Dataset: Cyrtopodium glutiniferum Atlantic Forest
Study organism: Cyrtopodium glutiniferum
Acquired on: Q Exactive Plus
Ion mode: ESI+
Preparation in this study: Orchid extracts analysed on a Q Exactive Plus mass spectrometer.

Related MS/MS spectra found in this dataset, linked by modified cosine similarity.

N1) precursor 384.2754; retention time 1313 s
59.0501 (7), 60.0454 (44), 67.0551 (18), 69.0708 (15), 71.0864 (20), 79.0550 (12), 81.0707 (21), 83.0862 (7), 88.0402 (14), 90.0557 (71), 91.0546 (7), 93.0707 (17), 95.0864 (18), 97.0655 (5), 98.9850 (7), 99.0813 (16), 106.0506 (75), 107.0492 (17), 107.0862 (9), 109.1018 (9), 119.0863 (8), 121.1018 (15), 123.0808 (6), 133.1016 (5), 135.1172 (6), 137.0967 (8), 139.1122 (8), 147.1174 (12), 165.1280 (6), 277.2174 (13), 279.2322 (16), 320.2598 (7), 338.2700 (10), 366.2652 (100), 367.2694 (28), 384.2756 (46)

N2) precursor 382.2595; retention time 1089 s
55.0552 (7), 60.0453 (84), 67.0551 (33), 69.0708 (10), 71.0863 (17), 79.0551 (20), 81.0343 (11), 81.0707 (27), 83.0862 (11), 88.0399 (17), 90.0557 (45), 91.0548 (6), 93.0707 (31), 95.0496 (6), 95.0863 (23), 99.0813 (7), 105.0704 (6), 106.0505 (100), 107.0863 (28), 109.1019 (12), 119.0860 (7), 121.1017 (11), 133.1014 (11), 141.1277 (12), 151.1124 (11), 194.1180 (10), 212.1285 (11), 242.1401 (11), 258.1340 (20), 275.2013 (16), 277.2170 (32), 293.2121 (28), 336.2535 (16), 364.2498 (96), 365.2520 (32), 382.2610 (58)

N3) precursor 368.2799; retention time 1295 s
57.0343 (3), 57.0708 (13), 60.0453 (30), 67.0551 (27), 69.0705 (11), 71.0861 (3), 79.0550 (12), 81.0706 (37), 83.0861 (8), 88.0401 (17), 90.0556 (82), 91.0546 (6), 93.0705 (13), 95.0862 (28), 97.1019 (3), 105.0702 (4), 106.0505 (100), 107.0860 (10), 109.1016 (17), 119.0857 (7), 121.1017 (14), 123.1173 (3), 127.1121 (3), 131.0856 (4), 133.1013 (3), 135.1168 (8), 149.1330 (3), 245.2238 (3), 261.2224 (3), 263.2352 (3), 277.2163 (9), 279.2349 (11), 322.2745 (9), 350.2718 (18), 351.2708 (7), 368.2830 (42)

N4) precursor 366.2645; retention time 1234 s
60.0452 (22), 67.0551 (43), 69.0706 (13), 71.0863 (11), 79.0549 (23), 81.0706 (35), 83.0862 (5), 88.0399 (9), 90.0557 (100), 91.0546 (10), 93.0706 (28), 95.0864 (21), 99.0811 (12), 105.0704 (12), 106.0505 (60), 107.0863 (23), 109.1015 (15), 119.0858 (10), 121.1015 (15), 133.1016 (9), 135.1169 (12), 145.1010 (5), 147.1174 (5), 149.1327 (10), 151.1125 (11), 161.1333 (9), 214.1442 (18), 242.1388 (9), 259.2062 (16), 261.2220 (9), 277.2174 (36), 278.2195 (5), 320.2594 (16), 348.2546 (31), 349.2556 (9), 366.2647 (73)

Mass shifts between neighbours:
N1 - N3: 15.9954 (+O)
N3 - N4: 2.0155 (+H2)
N2 - N3: 13.9795 (+O -H2)

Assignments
N3: [M+H]+ of C21H37NO4. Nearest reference: FA 18:2 amide of serine; the fit is partial. (N-acyl amide)
N1: Likely formula C21H37NO5 ([M+H]+, ion C21H38NO5+). Class: Carboxylic acids and derivatives. Estimated probability 0.91.
N4: Composition C21H36NO4+; not identified further. Class: Carboxylic acids and derivatives. Estimated probability 1.00.
N2: Composition C21H36NO5+; not identified further. Class: Carboxylic acids and derivatives.
